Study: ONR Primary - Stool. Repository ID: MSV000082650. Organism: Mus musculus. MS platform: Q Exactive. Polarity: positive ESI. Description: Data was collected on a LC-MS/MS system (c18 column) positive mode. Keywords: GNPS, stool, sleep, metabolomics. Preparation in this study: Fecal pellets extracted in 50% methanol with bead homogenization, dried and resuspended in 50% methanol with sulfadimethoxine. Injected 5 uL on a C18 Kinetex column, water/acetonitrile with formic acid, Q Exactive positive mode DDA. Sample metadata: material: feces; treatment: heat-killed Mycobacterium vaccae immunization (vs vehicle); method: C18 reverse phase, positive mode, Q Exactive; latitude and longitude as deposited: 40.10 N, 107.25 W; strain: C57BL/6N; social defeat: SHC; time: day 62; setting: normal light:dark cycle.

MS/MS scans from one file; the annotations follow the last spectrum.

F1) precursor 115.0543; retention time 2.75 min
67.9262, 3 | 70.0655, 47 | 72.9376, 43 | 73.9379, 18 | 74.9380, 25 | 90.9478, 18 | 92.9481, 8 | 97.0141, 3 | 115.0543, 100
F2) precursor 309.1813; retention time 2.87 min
86.0966, 10 (C5H12N+) | 87.0440, 4 (C4H7O2+) | 91.0543, 7 (C7H7+) | 93.0697, 4 (C7H9+) | 113.0704, 4 (C5H9N2O+) | 115.9512, 5 | 119.0497, 6 (C8H7O+) | 136.0757, 100 (C8H10NO+) | 146.1178, 18 (C7H16NO2+) | 175.0867, 6 (C10H11N2O+) | 177.0537, 6 | 223.1445, 9 (C12H19N2O2+ (loss of C4H6O2)) | 249.7702, 5 | 250.1077, 7 (C13H16NO4+ (loss of C3H9N)) | 252.7452, 5 | 292.1164, 16 | 309.1821, 67 (precursor)
F3) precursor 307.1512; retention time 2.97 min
65.9260, 5 | 83.8802, 5 | 85.1007, 5 (C6H13+) | 201.8745, 6 | 263.1613, 54 (C14H24NaO3+ (loss of CO2)) | 307.1523, 100 (precursor)
F4) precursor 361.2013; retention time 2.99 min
65.9270, 5 | 105.0703, 9 (C8H9+) | 119.0853, 9 (C9H11+) | 145.1015, 7 (C11H13+) | 151.0753, 10 (C9H11O2+) | 157.1013, 9 (C12H13+) | 173.0970, 8 (C12H13O+) | 191.1070, 30 (C12H15O2+) | 271.1697, 9 (C18H23O2+ (loss of C3H6O3)) | 310.2966, 6 | 317.1758, 57 (C19H25O4+ (loss of C2H4O)) | 343.1903, 29 (C21H27O4+ (loss of H2O)) | 361.2028, 100 (precursor)
F5) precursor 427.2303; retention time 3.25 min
96.1107, 6 | 153.1320, 7 | 201.0743, 15 (C7H14NaO5+) | 409.2197, 14 (C20H34NaO7+ (loss of H2O)) | 427.2303, 100 (precursor)
F6) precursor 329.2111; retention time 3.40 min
81.0702, 9 (C6H9+) | 83.0857, 7 | 91.0543, 7 (C7H7+) | 93.0702, 9 (C7H9+) | 95.0856, 10 (C7H11+) | 105.0701, 12 (C8H9+) | 107.0857, 9 (C8H11+) | 109.1013, 8 (C8H13+) | 119.0857, 10 (C9H11+) | 131.0859, 11 (C10H11+) | 133.1013, 9 (C10H13+) | 145.1014, 19 (C11H13+) | 147.1171, 17 (C11H15+) | 157.1014, 8 (C12H13+) | 159.1172, 27 (C12H15+) | 161.1327, 9 (C12H17+) | 173.1328, 18 (C13H17+) | 183.1169, 8 (C14H15+) | 185.1329, 8 (C14H17+) | 201.0915, 8 | 251.1790, 10 | 253.1954, 17 | 254.2025, 11 | 265.1947, 16 (C20H25+ (loss of CH2O2 + H2O)) | 283.2053, 7 | 293.1898, 7 (C21H25O+ (loss of 2 H2O)) | 311.2005, 40 (C21H27O2+ (loss of H2O)) | 329.2112, 100 (precursor)
F7) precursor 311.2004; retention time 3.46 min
81.0702, 7 (C6H9+) | 93.0700, 6 (C7H9+) | 95.0856, 9 (C7H11+) | 105.0698, 27 (C8H9+) | 143.0858, 6 (C11H11+) | 145.1017, 8 (C11H13+) | 157.1016, 13 (C12H13+) | 159.1179, 9 (C12H15+) | 171.1172, 6 (C13H15+) | 173.1333, 8 (C13H17+) | 183.1169, 8 (C14H15+) | 195.1159, 6 | 209.1323, 7 (C16H17+) | 251.1796, 27 (C19H23+ (loss of C2H4O2)) | 265.1957, 21 (C20H25+ (loss of CH2O2)) | 293.1901, 8 (C21H25O+ (loss of H2O)) | 311.2015, 100 (precursor)
F8) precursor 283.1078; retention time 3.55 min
55.0183, 5 (C3H3O+) | 166.8077, 5 | 226.0748, 39 (C13H10N2O2+•) | 229.0978, 21 (C13H13N2O2+ (loss of C3H2O)) | 240.0882, 10 | 241.0974, 100 (C14H13N2O2+ (loss of C2H2O)) | 255.1141, 7 (C15H15N2O2+ (loss of CO)) | 283.1061, 25 (precursor)

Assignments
F1 (115.0543): Unassigned.
F2 (309.1813): C16H25N2O4+; most likely C16H24N2O4 as [M+H]+. No structure assigned. Class: Carboxylic acids and derivatives.
Ranked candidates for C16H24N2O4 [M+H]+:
COC(=O)C(CC(C)C)NC(=O)C(N)Cc1ccc(O)cc1 (in silico) (0.21)
other (0.79)
F3 (307.1512): Ion formula C15H24NaO5+; adduct and structure open.
F4 (361.2013): Ion formula C21H29O5+; adduct and structure open. Confidence 0.99.
F5 (427.2303): Ion formula C20H36NaO8+; adduct and structure open.
F6 (329.2111): Level 3: related to the [M+H-H2O]+ ion of Gitoxigenin, CC12CCC(O)CC1CCC1C2CCC2(C)C(C3=CC(=O)OC3)C(O)CC12O, with -C2H4O (-44.0262 Da). That gives C21H29O3+. The formula is firmer than the structure.
F7 (311.2004): Ion formula C21H27O2+; adduct and structure open. Confidence 1.00. Possibly an in-source product of F6.
F8 (283.1078): Ion formula probably C16H15N2O3+. Another ion of the same compound would help confirm this. Confidence 0.63.
